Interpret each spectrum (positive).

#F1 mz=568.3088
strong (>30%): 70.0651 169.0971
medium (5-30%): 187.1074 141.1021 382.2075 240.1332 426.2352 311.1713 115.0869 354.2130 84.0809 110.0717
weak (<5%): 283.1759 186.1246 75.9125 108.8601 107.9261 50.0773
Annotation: Ion C25H42N7O8+, likely [M+H]+ of C25H41N7O8; structure open. Observed at 189 s.
Peaks:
- 70.0651: C4H8N+
- 84.0809: C5H10N+
- 110.0717: C5H8N3+
- 115.0869: C5H11N2O+
- 141.1021: C7H13N2O+
- 169.0971: C8H13N2O2+
- 187.1074: C8H15N2O3+
- 240.1332: C11H18N3O3+
- 311.1713: C14H23N4O4+
- 382.2075: C17H28N5O5+
- 426.2352: C19H32N5O6+
Ranked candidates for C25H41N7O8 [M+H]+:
- CC(N)C(=O)NC(C)C(=O)N1CCCC1C(=O)NC(C)C(=O)NC(C)C(=O)N1CCCC1C(=O)NC(C)C(=O)O (in silico): 22%
- none of these: 78%

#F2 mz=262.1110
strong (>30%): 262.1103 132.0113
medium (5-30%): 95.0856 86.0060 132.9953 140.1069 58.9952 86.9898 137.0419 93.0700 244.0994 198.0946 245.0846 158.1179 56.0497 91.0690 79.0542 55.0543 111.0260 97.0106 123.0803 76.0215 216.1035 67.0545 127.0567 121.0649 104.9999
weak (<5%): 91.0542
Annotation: Ion C11H20NO4S+, likely [M+H]+ of C11H19NO4S; structure open. Likely class: Carboxylic acids and derivatives. Observed at 223 s.
Peaks:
- 55.0543: C4H7+
- 56.0497: C3H6N+
- 58.9952: C2H3S+
- 67.0545: C5H7+
- 76.0215: C2H6NS+
- 79.0542: C6H7+
- 86.0060: C3H4NS+
- 86.9898: C3H3OS+
- 91.0542: C7H7+
- 93.0700: C7H9+
- 95.0856: C7H11+
- 97.0106: C5H5S+
- 104.9999: C3H5O2S+
- 111.0260: C6H7S+
- 121.0649: C8H9O+
- 123.0803: C8H11O+
- 127.0567: C7H11S+
- 132.0113: C4H6NO2S+
- 132.9953: C4H5O3S+
- 137.0419: C8H9S+
- 140.1069: C8H14NO+
- 158.1179: C8H16NO2+
- 198.0946: C10H16NOS+ (loss of CH2O2 + H2O)
- 244.0994: C11H18NO3S+ (loss of H2O)
- 245.0846: C11H17O4S+ (loss of NH3)
- 262.1103: precursor
Ranked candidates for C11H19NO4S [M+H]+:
- O=C(O)CCCCCCC1NC(C(=O)O)CS1 (in silico): 18%
- none of these: 82%

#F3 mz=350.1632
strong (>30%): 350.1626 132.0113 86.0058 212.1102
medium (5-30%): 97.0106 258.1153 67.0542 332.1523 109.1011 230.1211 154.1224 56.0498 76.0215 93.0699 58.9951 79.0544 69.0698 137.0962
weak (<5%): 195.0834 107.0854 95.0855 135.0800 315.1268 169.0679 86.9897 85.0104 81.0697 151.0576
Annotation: Ion C15H28NO6S+, likely [M+H]+ of C15H27NO6S; structure open. Likely class: Carboxylic acids and derivatives. Observed at 240 s.
Peaks:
- 56.0498: C3H6N+
- 58.9951: C2H3S+
- 67.0542: C5H7+
- 69.0698: C5H9+
- 76.0215: C2H6NS+
- 79.0544: C6H7+
- 81.0697: C6H9+
- 85.0104: C4H5S+
- 86.0058: C3H4NS+
- 86.9897: C3H3OS+
- 93.0699: C7H9+
- 95.0855: C7H11+
- 97.0106: C5H5S+
- 107.0854: C8H11+
- 109.1011: C8H13+
- 132.0113: C4H6NO2S+
- 135.0800: C9H11O+
- 137.0962: C9H13O+
- 151.0576: C9H11S+
- 154.1224: C9H16NO+
- 169.0679: C9H13OS+
- 212.1102: C11H18NOS+
- 230.1211: C11H20NO2S+
- 258.1153: C12H20NO3S+ (loss of C3H8O3)
- 315.1268: C15H23O5S+ (loss of H2O + NH3)
- 332.1523: C15H26NO5S+ (loss of H2O)
- 350.1626: precursor
Ranked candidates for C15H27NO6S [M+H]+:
- O=C(CCCCCCCC1NC(C(=O)O)CS1)OCC(O)CO (in silico): 22%
- none of these: 78%

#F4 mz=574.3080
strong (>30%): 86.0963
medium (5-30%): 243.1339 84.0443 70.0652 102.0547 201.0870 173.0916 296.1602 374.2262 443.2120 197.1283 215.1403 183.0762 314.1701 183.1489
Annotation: Ion C25H44N5O10+, likely [M+H]+ of C25H43N5O10; structure open. Observed at 255 s.
Peaks:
- 70.0652: C4H8N+
- 84.0443: C4H6NO+
- 86.0963: C5H12N+
- 102.0547: C4H8NO2+
- 173.0916: C7H13N2O3+
- 183.0762: C8H11N2O3+
- 183.1489: C10H19N2O+
- 197.1283: C10H17N2O2+
- 201.0870: C8H13N2O4+
- 243.1339: C11H19N2O4+
- 296.1602: C14H22N3O4+
- 314.1701: C14H24N3O5+
- 443.2120: C19H31N4O8+
Ranked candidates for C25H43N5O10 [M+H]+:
- CC(C)CC(NC(=O)C(CCC(=O)O)NC(=O)C(CC(C)C)NC(=O)C(C)NC(=O)C(N)CCC(=O)O)C(=O)O (in silico): 7%
- CCC(C)C(NC(=O)C(CCC(=O)O)NC(=O)C(CC(C)C)NC(=O)C(C)NC(=O)C(N)CCC(=O)O)C(=O)O (in silico): 3%
- none of these: 90%

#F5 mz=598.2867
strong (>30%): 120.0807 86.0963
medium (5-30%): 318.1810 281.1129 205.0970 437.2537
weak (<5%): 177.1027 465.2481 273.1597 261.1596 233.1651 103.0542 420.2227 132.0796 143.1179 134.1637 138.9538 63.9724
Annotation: Ion C30H40N5O8+, likely [M+H]+ of C30H39N5O8; structure open. Likely class: Polypeptides. Observed at 282 s.
Peaks:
- 86.0963: C5H12N+
- 120.0807: C8H10N+
- 177.1027: C10H13N2O+
- 205.0970: C11H13N2O2+
- 281.1129: C13H17N2O5+
- 318.1810: C17H24N3O3+
Ranked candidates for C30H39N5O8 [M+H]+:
- CC(C)CC(NC(=O)CNC(=O)C(N)Cc1ccccc1)C(=O)NC(Cc1ccccc1)C(=O)NC(CC(=O)O)C(=O)O (in silico): 17%
- none of these: 83%

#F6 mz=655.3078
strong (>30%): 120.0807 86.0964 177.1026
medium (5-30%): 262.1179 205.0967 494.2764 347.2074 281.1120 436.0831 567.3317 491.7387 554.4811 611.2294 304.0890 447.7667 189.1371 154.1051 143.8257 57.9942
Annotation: Ion C32H43N6O9+, likely [M+H]+ of C32H42N6O9; structure open. Likely class: Polypeptides. Observed at 284 s.
Peaks:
- 86.0964: C5H12N+
- 120.0807: C8H10N+
- 177.1026: C10H13N2O+
- 205.0967: C11H13N2O2+
- 262.1179: C13H16N3O3+
- 281.1120: C13H17N2O5+
- 304.0890: C9H14N5O7+
- 494.2764: C27H36N5O4+

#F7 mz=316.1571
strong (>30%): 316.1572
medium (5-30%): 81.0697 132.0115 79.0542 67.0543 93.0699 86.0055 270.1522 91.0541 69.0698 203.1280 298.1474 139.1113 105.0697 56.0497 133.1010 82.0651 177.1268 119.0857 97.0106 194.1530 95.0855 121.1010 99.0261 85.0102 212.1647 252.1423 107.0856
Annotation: Ion C15H26NO4S+, likely [M+H]+ of C15H25NO4S; structure open. Likely class: Carboxylic acids and derivatives. Observed at 298 s.
Peaks:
- 56.0497: C3H6N+
- 67.0543: C5H7+
- 69.0698: C5H9+
- 79.0542: C6H7+
- 81.0697: C6H9+
- 82.0651: C5H8N+
- 85.0102: C4H5S+
- 86.0055: C3H4NS+
- 91.0541: C7H7+
- 93.0699: C7H9+
- 95.0855: C7H11+
- 97.0106: C5H5S+
- 99.0261: C5H7S+
- 105.0697: C8H9+
- 107.0856: C8H11+
- 119.0857: C9H11+
- 121.1010: C9H13+
- 132.0115: C4H6NO2S+
- 133.1010: C10H13+
- 139.1113: C9H15O+
- 177.1268: C12H17O+
- 194.1530: C12H20NO+
- 203.1280: C10H19O4+
- 212.1647: C12H22NO2+
- 252.1423: C14H22NOS+ (loss of CH2O2 + H2O)
- 270.1522: C14H24NO2S+ (loss of CH2O2)
- 298.1474: C15H24NO3S+ (loss of H2O)
- 316.1572: precursor
Ranked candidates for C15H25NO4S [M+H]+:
- O=C(O)CCCCCCC=CCCC1NC(C(=O)O)CS1 (in silico): 11%
- none of these: 89%

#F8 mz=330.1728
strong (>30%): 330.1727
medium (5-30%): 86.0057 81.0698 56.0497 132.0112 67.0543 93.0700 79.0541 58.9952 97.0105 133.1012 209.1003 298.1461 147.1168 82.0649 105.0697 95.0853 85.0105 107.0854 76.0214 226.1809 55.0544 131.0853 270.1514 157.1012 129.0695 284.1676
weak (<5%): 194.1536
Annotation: Ion C16H28NO4S+, likely [M+H]+ of C16H27NO4S; structure open. Likely class: Carboxylic acids and derivatives. Observed at 338 s.
Peaks:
- 55.0544: C4H7+
- 56.0497: C3H6N+
- 58.9952: C2H3S+
- 67.0543: C5H7+
- 76.0214: C2H6NS+
- 79.0541: C6H7+
- 81.0698: C6H9+
- 82.0649: C5H8N+
- 85.0105: C4H5S+
- 86.0057: C3H4NS+
- 93.0700: C7H9+
- 95.0853: C7H11+
- 97.0105: C5H5S+
- 105.0697: C8H9+
- 107.0854: C8H11+
- 129.0695: C10H9+
- 131.0853: C10H11+
- 132.0112: C4H6NO2S+
- 133.1012: C10H13+
- 147.1168: C11H15+
- 157.1012: C12H13+
- 194.1536: C12H20NO+
- 209.1003: C12H17OS+
- 226.1809: C13H24NO2+
- 270.1514: C14H24NO2S+ (loss of C2H4O2)
- 284.1676: C15H26NO2S+ (loss of CH2O2)
- 298.1461: C15H24NO3S+ (loss of CH4O)
- 330.1727: precursor

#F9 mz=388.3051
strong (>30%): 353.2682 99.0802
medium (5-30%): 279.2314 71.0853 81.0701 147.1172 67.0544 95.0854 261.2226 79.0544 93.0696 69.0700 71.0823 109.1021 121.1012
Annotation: Composition C21H42NO5+; not identified further. Observed at 438 s.
Peaks:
- 67.0544: C5H7+
- 69.0700: C5H9+
- 71.0853: C5H11+
- 79.0544: C6H7+
- 81.0701: C6H9+
- 93.0696: C7H9+
- 95.0854: C7H11+
- 99.0802: C6H11O+
- 109.1021: C8H13+
- 121.1012: C9H13+
- 147.1172: C11H15+
- 279.2314: C18H31O2+
- 353.2682: C21H37O4+ (loss of H2O + NH3)

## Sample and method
Sample origin: Mus musculus
Acquired on: Q Exactive
Preparation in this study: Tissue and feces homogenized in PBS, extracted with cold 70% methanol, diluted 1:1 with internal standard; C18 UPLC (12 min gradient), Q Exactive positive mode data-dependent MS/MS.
Material: jejunum
Extract: 70% methanol
Genotype: wild type
Title: BAAT knockout mouse metabolome
Tags: Mouse, bile acid, BAAT
MassIVE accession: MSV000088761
